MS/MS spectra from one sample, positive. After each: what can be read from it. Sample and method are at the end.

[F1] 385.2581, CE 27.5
strong (>30%): 67.055 [C5H7+] 69.071 [C5H9+] 79.055 [C6H7+] 81.071 [C6H9+] 83.086 [C6H11+] 91.055 [C7H7+] 93.070 [C7H9+] 95.086 [C7H11+] 105.070 [C8H9+] 107.086 [C8H11+] 109.102 [C8H13+] 119.086 [C9H11+] 121.101 [C9H13+] 131.086 [C10H11+] 133.101 [C10H13+] 145.101 [C11H13+] 147.117 [C11H15+] 159.117 [C12H15+] 205.159 275.201 [C18H27O2+ (loss of C3H10O4)] 349.237 367.248
Identity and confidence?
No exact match. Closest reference: MG 18:3 ([M+H]+ 353.2686), shifted by +31.9898 (+O2). Likely C21H36O6, observed as [M+H]+. The scaffold is a hypothesis.

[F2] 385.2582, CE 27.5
strong (>30%): 57.034 [C3H5O+] 67.055 [C5H7+] 69.071 [C5H9+] 79.055 [C6H7+] 81.071 [C6H9+] 91.055 [C7H7+] 93.070 [C7H9+] 95.086 [C7H11+] 105.070 [C8H9+] 107.086 [C8H11+] 109.102 [C8H13+] 121.101 [C9H13+] 275.200 [C18H27O2+ (loss of C3H10O4)] 293.211 [C18H29O3+ (loss of C3H8O3)] 367.247 [C21H35O5+ (loss of H2O)] 385.259 [C21H37O6+ precursor]
medium (5-30%): 71.050 [C4H7O+] 97.102 [C7H13+] 119.086 [C9H11+] 131.085 [C10H11+] 133.101 [C10H13+] 139.112 [C9H15O+]
What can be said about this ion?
Ion formula C21H37O6+; adduct and structure open.

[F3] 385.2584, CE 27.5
strong (>30%): 67.055 [C5H7+] 81.071 [C6H9+] 93.070 [C7H9+] 107.086 [C8H11+] 109.102 [C8H13+] 133.101 [C10H13+] 275.200 [C18H27O2+ (loss of C3H10O4)] 285.170 [C15H25O5+ (loss of C6H12O)] 293.211 [C18H29O3+ (loss of C3H8O3)] 367.248 [C21H35O5+ (loss of H2O)]
medium (5-30%): 55.055 [C4H7+] 79.055 [C6H7+] 83.086 [C6H11+] 91.055 [C7H7+] 95.050 [C6H7O+] 95.086 [C7H11+] 105.070 [C8H9+] 119.086 [C9H11+] 151.112 [C10H15O+] 247.205 [C17H27O+ (loss of C4H10O5)] 253.143 385.257 [C21H37O6+ precursor]
What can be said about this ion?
Ion formula C21H37O6+; adduct and structure open.

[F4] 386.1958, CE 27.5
strong (>30%): 204.102 [C12H14NO2+ (loss of C10H14O3)] 386.195 [C22H28NO5+ precursor]
medium (5-30%): 151.075 [C9H11O2+] 165.091 [C10H13O2+] 181.086 [C10H13O3+] 190.086 [C11H12NO2+ (loss of C11H16O3)] 205.110 [C12H15NO2+•] 222.112 [C12H16NO3+ (loss of C10H12O2)] 306.125 [C20H18O3+•] 368.185
weak (<5%): 150.067 166.062 191.070 [C11H11O3+ (loss of C11H17NO2)] 193.110 206.117 [C12H16NO2+ (loss of C10H12O3)] 291.101 299.127 322.118 327.159 [C20H23O4+ (loss of C2H5NO)] 336.159 [C21H22NO3+ (loss of CH6O2)] 338.138 352.154 [C21H22NO4+ (loss of CH6O)]
What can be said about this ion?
Ion formula C22H28NO5+; adduct and structure open. Class: Amaryllidaceae alkaloids.

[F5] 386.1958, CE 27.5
strong (>30%): 204.102 [C12H14NO2+ (loss of C10H14O3)] 386.195 [C22H28NO5+ precursor]
medium (5-30%): 151.075 [C9H11O2+] 165.091 [C10H13O2+] 181.086 [C10H13O3+] 190.086 [C11H12NO2+ (loss of C11H16O3)] 205.110 [C12H15NO2+•] 222.112 [C12H16NO3+ (loss of C10H12O2)] 306.125 [C20H18O3+•] 368.185
weak (<5%): 150.067 166.062 191.070 [C11H11O3+ (loss of C11H17NO2)] 193.110 206.117 [C12H16NO2+ (loss of C10H12O3)] 291.101 299.127 322.118 327.159 [C20H23O4+ (loss of C2H5NO)] 336.159 [C21H22NO3+ (loss of CH6O2)] 338.138 352.154 [C21H22NO4+ (loss of CH6O)]
What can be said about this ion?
Ion formula C22H28NO5+; adduct and structure open.

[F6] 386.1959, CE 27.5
strong (>30%): 222.113 [C12H16NO3+ (loss of C10H12O2)] 386.196 [C22H28NO5+ precursor]
weak (<5%): 189.078 207.089 220.098
What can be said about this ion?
Ion formula C22H28NO5+; adduct and structure open. Class: Protoberberine alkaloids and derivatives.
Ranked candidates for C22H28NO5 [M]+: COc1cc2c(c(O)c1OC)C1Cc3ccc(OC)c(OC)c3C[N+]1(C)CC2 0.06 | N-Methylthaicanine, COc1cc2c(c(O)c1OC)CC[N+]1(C)Cc3c(ccc(OC)c3OC)CC21 0.05 | other 0.89

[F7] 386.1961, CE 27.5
strong (>30%): 206.118 [C12H16NO2+ (loss of C10H12O3)] 386.195 [C22H28NO5+ precursor]
medium (5-30%): 86.097 [C5H12N+]
weak (<5%): 72.081 86.060
What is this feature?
Ion formula C22H28NO5+; adduct and structure open.

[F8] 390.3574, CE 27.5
strong (>30%): 328.321 [C20H42NO2+ (loss of C2H6O2)] 390.358 [C22H48NO4+ precursor]
medium (5-30%): 70.066 [C4H8N+] 88.076 [C4H10NO+] 132.102 [C6H14NO2+] 146.118 [C7H16NO2+] 284.295 [C18H38NO+ (loss of C4H10O3)]
weak (<5%): 57.071 [C4H9+] 71.086 [C5H11+] 72.082 [C4H10N+] 85.102 86.097 102.092 [C5H12NO+] 240.269 [C16H34N+ (loss of C6H14O4)] 266.284
What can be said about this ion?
Ion formula C22H48NO4+; adduct and structure open.

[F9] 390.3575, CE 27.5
strong (>30%): 328.321 [C20H42NO2+ (loss of C2H6O2)] 390.358 [C22H48NO4+ precursor]
medium (5-30%): 70.066 [C4H8N+] 88.076 [C4H10NO+] 132.102 [C6H14NO2+] 146.118 [C7H16NO2+] 284.295 [C18H38NO+ (loss of C4H10O3)]
weak (<5%): 57.071 [C4H9+] 102.092 [C5H12NO+] 240.269 [C16H34N+ (loss of C6H14O4)]
What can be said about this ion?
Best ion formula, uncertain: C22H48NO4+.

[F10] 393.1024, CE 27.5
strong (>30%): 81.034 [C5H5O+] 85.029 [C4H5O2+] 99.045 [C5H7O2+] 109.029 [C6H5O2+] 127.039 [C6H7O3+]
medium (5-30%): 53.040 [C4H5+] 61.029 [C2H5O2+] 69.034 [C4H5O+] 71.050 [C4H7O+] 87.008 [C3H3O3+] 97.029 [C5H5O2+] 103.040 [C4H7O3+] 105.019 [C3H5O4+] 129.018 [C5H5O4+] 145.049 [C6H9O4+] 147.029 [C5H7O5+] 169.049 [C8H9O4+] 187.060 [C8H11O5+] 213.039 [C9H9O6+ (loss of C6H12O6)] 231.050 [C9H11O7+ (loss of C6H10O5)] 273.060 291.071 [C11H15O9+ (loss of C4H6O3)]
What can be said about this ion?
Ion formula C15H21O12+; adduct and structure open.

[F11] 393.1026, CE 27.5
strong (>30%): 69.034 [C4H5O+] 81.034 [C5H5O+] 85.029 [C4H5O2+] 99.045 [C5H7O2+] 109.029 [C6H5O2+] 127.039 [C6H7O3+]
medium (5-30%): 61.029 [C2H5O2+] 71.050 [C4H7O+] 87.008 [C3H3O3+] 97.029 [C5H5O2+] 103.039 [C4H7O3+] 105.019 [C3H5O4+] 129.019 [C5H5O4+] 145.050 [C6H9O4+] 147.029 [C5H7O5+] 169.050 [C8H9O4+] 187.060 [C8H11O5+] 213.039 [C9H9O6+ (loss of C6H12O6)] 231.050 [C9H11O7+ (loss of C6H10O5)] 273.060 [C11H13O8+ (loss of C4H8O4)] 291.071 [C11H15O9+ (loss of C4H6O3)] 375.093 [C15H19O11+ (loss of H2O)]
What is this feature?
Ion formula C15H21O12+; adduct and structure open.

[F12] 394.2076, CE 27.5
strong (>30%): 72.082 120.081 137.060 [C8H9O2+] 179.107 [C11H15O2+] 197.117 [C11H17O3+ (loss of C6H15NO6)]
medium (5-30%): 69.034 [C4H5O+] 84.045 85.029 [C4H5O2+] 86.097 97.029 [C5H5O2+] 102.055 125.060 [C7H9O2+] 127.039 [C6H7O3+] 156.102 [C8H14NO2+] 166.087 [C9H12NO2+] 183.113 201.123 229.118
weak (<5%): 133.050 161.096 291.129 309.139
Best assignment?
Ion formula C17H32NO9+; adduct and structure open.

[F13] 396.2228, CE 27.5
strong (>30%): 69.034 [C4H5O+] 85.029 [C4H5O2+] 87.008 [C3H3O3+] 97.029 [C5H5O2+] 105.019 [C3H5O4+] 127.039 [C6H7O3+] 145.050 [C6H9O4+]
medium (5-30%): 61.029 [C2H5O2+] 73.029 [C3H5O2+] 81.034 [C5H5O+] 99.045 [C5H7O2+] 109.029 [C6H5O2+] 159.028 [C6H7O5+] 231.050 249.060
weak (<5%): 55.019 57.034 69.071 71.050 147.029 213.039 350.101
What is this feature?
C17H34NO9+; most likely C17H30O9 as [M+NH4]+. No structure assigned. Class: Fatty Acyls.
Ranked candidates for C17H30O9 [M+NH4]+: CCCCCCCCOC1OC(COC(=O)CC(=O)O)C(O)C(O)C1O (in silico) 0.17 | other 0.83

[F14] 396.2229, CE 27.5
strong (>30%): 69.034 [C4H5O+] 85.029 [C4H5O2+] 87.008 [C3H3O3+] 97.029 [C5H5O2+] 105.019 [C3H5O4+] 109.029 [C6H5O2+] 127.039 [C6H7O3+]
medium (5-30%): 55.019 [C3H3O+] 61.029 [C2H5O2+] 73.029 [C3H5O2+] 81.034 [C5H5O+] 86.097 99.045 [C5H7O2+] 145.050 [C6H9O4+] 159.029 [C6H7O5+] 231.050 249.061
weak (<5%): 53.040 57.034 [C3H5O+] 71.050 [C4H7O+] 129.018 [C5H5O4+] 213.039 [C9H9O6+ (loss of C8H25NO3)]
Best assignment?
C17H34NO9+; most likely C17H30O9 as [M+NH4]+. No structure assigned.
Ranked candidates for C17H30O9 [M+NH4]+: CCCCCCCCOC1OC(COC(=O)CC(=O)O)C(O)C(O)C1O (in silico) 0.17 | other 0.83

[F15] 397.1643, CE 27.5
strong (>30%): 137.060 [C8H9O2+] 273.112 [C16H17O4+ (loss of C7H8O2)] 397.165 [C23H25O6+ precursor]
medium (5-30%): 151.075 [C9H11O2+] 161.060 [C10H9O2+] 197.096 [C14H13O+] 198.068 [C13H10O2+•] 213.091 [C14H13O2+ (loss of C9H12O4)] 225.092 [C15H13O2+ (loss of C8H12O4)] 243.101 [C15H15O3+ (loss of C8H10O3)] 307.096 [C19H15O4+ (loss of C4H10O2)] 321.112 [C20H17O4+ (loss of C3H8O2)] 354.146 [C21H22O5+•] 379.154 [C23H23O5+ (loss of H2O)]
weak (<5%): 159.081 [C11H11O+] 187.075 [C12H11O2+] 199.076 [C13H11O2+ (loss of C10H14O4)] 215.107 [C14H15O2+ (loss of C9H10O4)] 255.102 [C16H15O3+ (loss of C7H10O3)] 333.112 [C21H17O4+ (loss of C2H8O2)] 335.127 351.122 [C21H19O5+ (loss of C2H6O)]
Best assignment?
Ion formula C23H25O6+; adduct and structure open.

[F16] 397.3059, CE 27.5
strong (>30%): 168.138 [C10H18NO+] 185.165 [C10H21N2O+] 210.185 [C13H24NO+ (loss of C9H17NO3)] 397.308 [C22H41N2O4+ precursor]
medium (5-30%): 56.051 [C3H6N+] 67.055 [C5H7+] 69.071 [C5H9+] 81.071 [C6H9+] 95.086 [C7H11+] 151.075 [C9H11O2+] 227.211 [C13H27N2O+ (loss of C9H14O3)] 361.283 379.296 [C22H39N2O3+ (loss of H2O)] 380.280 [C22H38NO4+ (loss of NH3)]
weak (<5%): 83.086 [C6H11+] 97.102 [C7H13+] 107.086 [C8H11+] 125.096 [C8H13O+] 167.155 [C10H19N2+] 175.076 [C11H11O2+] 209.202 [C13H25N2+ (loss of C9H16O4)] 362.270 [C22H36NO3+ (loss of H2O + NH3)]
Which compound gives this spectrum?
C22H41N2O4+; most likely C22H40N2O4 as [M+H]+. No structure assigned.

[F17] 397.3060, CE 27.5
strong (>30%): 154.123 [C9H16NO+] 171.149 [C9H19N2O+]
medium (5-30%): 56.050 [C3H6N+] 109.102 [C8H13+] 379.296 [C22H39N2O3+ (loss of H2O)] 397.307 [C22H41N2O4+ precursor]
weak (<5%): 67.055 69.071 [C5H9+] 81.071 93.070 95.086 107.086 119.086 136.112 137.096 153.139 [C9H17N2+] 163.148 180.175 224.201 226.180 361.284 362.270 [C22H36NO3+ (loss of H2O + NH3)]
Which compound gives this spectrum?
C22H41N2O4+; most likely C22H40N2O4 as [M+H]+. No structure assigned.
Ranked candidates for C22H40N2O4 [M+H]+: NC(=O)CC1(CNC(=O)CCCCCCCCCCCC(=O)O)CCCCC1 (in silico) 0.11 | other 0.89

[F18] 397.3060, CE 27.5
strong (>30%): 168.138 [C10H18NO+] 210.185 [C13H24NO+ (loss of C9H17NO3)] 397.307 [C22H41N2O4+ precursor]
medium (5-30%): 56.050 [C3H6N+] 81.071 [C6H9+] 185.165 [C10H21N2O+] 227.211 [C13H27N2O+ (loss of C9H14O3)] 361.284 [C22H37N2O2+ (loss of 2 H2O)] 379.296 [C22H39N2O3+ (loss of H2O)] 380.280 [C22H38NO4+ (loss of NH3)]
weak (<5%): 67.055 83.086 [C6H11+] 93.071 95.086 [C7H11+] 97.102 [C7H13+] 124.112 133.102 167.155 170.118 182.154 [C11H20NO+] 209.201 [C13H25N2+ (loss of C9H16O4)] 362.269 [C22H36NO3+ (loss of H2O + NH3)]
Annotation?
C22H41N2O4+; most likely C22H40N2O4 as [M+H]+. No structure assigned.

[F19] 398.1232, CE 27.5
strong (>30%): 190.086 [C11H12NO2+] 292.097 [C18H14NO3+ (loss of C3H6O4)] 366.097 [C20H16NO6+ (loss of CH4O)] 398.124 [C21H20NO7+ precursor]
medium (5-30%): 112.076 [C6H10NO+] 175.063 [C10H9NO2+•] 190.050 [C10H8NO3+] 322.071 [C18H12NO5+ (loss of C3H8O2)] 336.051 [C18H10NO6+ (loss of C3H10O)] 338.102 [C19H16NO5+ (loss of C2H4O2)]
weak (<5%): 70.066 [C4H8N+] 172.040 [C10H6NO2+] 207.029 [C10H7O5+ (loss of C11H13NO2)] 264.102 [C17H14NO2+ (loss of C4H6O5)] 294.076 [C17H12NO4+ (loss of C4H8O3)] 307.085 308.056 [C17H10NO5+ (loss of C4H10O2)] 323.078 324.086 335.080 339.111 351.073
Annotation?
Ion formula C21H20NO7+; adduct and structure open.

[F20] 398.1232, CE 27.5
strong (>30%): 366.097 [C20H16NO6+ (loss of CH4O)] 398.123 [C21H20NO7+ precursor]
medium (5-30%): 174.055 [C10H8NO2+] 307.083 [C15H15O7+ (loss of C6H5N)] 308.055 [C17H10NO5+ (loss of C4H10O2)] 322.071 [C18H12NO5+ (loss of C3H8O2)] 336.050 [C18H10NO6+ (loss of C3H10O)] 338.101 350.067 [C19H12NO6+ (loss of C2H8O)] 351.074 [C19H13NO6+•]
weak (<5%): 144.045 159.044 294.076 323.079 333.063 336.087 [C19H14NO5+ (loss of C2H6O2)]
Annotation?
Ion formula C21H20NO7+; adduct and structure open.

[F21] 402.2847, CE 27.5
strong (>30%): 81.071 [C6H9+] 91.055 [C7H7+] 93.071 [C7H9+] 95.086 [C7H11+] 105.070 [C8H9+] 107.086 [C8H11+] 119.086 [C9H11+] 131.086 [C10H11+] 133.101 [C10H13+] 145.101 [C11H13+] 159.117 [C12H15+] 185.133 [C14H17+] 257.190 [C18H25O+ (loss of C3H15NO5)] 275.201 [C18H27O2+ (loss of C3H13NO4)] 349.237 [C21H33O4+ (loss of 2 H2O + NH3)]
medium (5-30%): 57.034 [C3H5O+] 67.055 [C5H7+] 79.055 [C6H7+] 117.070 [C9H9+] 147.117 [C11H15+] 173.133 [C13H17+] 203.143 [C14H19O+ (loss of C7H21NO5)]
Which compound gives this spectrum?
C21H40NO6+; most likely C21H36O6 as [M+NH4]+. No structure assigned.

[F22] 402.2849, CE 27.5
strong (>30%): 57.034 [C3H5O+] 67.055 [C5H7+] 69.071 [C5H9+] 79.055 [C6H7+] 81.071 [C6H9+] 91.055 [C7H7+] 93.070 [C7H9+] 95.086 [C7H11+] 97.102 [C7H13+] 105.070 [C8H9+] 107.086 [C8H11+] 109.102 [C8H13+] 119.086 [C9H11+] 121.102 [C9H13+] 131.086 [C10H11+] 133.101 [C10H13+] 145.101 [C11H13+] 255.160 [C14H23O4+ (loss of C7H17NO2)] 269.175 [C15H25O4+ (loss of C6H15NO2)] 275.200 [C18H27O2+ (loss of C3H13NO4)] 349.237 [C21H33O4+ (loss of 2 H2O + NH3)]
medium (5-30%): 117.070 [C9H9+]
Which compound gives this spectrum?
C21H40NO6+; most likely C21H36O6 as [M+NH4]+. No structure assigned.

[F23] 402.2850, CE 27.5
strong (>30%): 67.055 [C5H7+] 79.055 [C6H7+] 81.071 [C6H9+] 93.071 [C7H9+] 107.086 [C8H11+] 109.101 [C8H13+] 133.101 [C10H13+] 367.249 [C21H35O5+ (loss of H2O + NH3)]
medium (5-30%): 55.055 [C4H7+] 71.086 [C5H11+] 83.086 [C6H11+] 91.055 [C7H7+] 95.086 [C7H11+] 99.081 [C6H11O+] 105.070 [C8H9+] 119.086 [C9H11+] 121.102 [C9H13+] 173.118 [C9H17O3+] 271.155 [C14H23O5+ (loss of C7H17NO)] 275.200 293.212 [C18H29O3+ (loss of C3H11NO3)] 349.237 [C21H33O4+ (loss of 2 H2O + NH3)]
What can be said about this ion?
C21H40NO6+; most likely C21H36O6 as [M+NH4]+. No structure assigned.

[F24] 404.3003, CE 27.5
strong (>30%): 67.055 [C5H7+] 81.071 [C6H9+] 109.102 [C8H13+] 229.143 [C12H21O4+ (loss of C9H21NO2)] 269.175 318.243 [C20H32NO2+ (loss of CH10O4)] 351.253 [C21H35O4+ (loss of 2 H2O + NH3)]
medium (5-30%): 57.034 [C3H5O+] 69.071 [C5H9+] 79.055 [C6H7+] 83.086 [C6H11+] 87.045 [C4H7O2+] 93.070 [C7H9+] 95.086 [C7H11+] 99.081 [C6H11O+] 105.070 [C8H9+] 107.086 [C8H11+] 119.086 [C9H11+] 155.107 [C9H15O2+] 173.118 [C9H17O3+] 277.217 [C18H29O2+ (loss of C3H13NO4)] 286.217 [C19H28NO+ (loss of C2H14O5)]
Identity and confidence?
Ion formula C21H42NO6+; adduct and structure open.

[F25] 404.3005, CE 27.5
strong (>30%): 67.055 [C5H7+] 109.102 [C8H13+] 229.144 [C12H21O4+ (loss of C9H21NO2)] 351.253 [C21H35O4+ (loss of 2 H2O + NH3)]
medium (5-30%): 55.055 [C4H7+] 57.034 [C3H5O+] 69.071 [C5H9+] 79.055 [C6H7+] 81.071 [C6H9+] 83.086 [C6H11+] 91.055 [C7H7+] 93.070 [C7H9+] 95.050 [C6H7O+] 95.086 [C7H11+] 97.102 [C7H13+] 107.086 [C8H11+] 119.086 [C9H11+] 125.096 [C8H13O+] 155.107 [C9H15O2+] 173.117 [C9H17O3+] 227.128 277.216
Best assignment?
C21H42NO6+; most likely C21H38O6 as [M+NH4]+. No structure assigned.

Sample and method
Study organism: Astragalus membranaceus
MS platform: Q Exactive
Study: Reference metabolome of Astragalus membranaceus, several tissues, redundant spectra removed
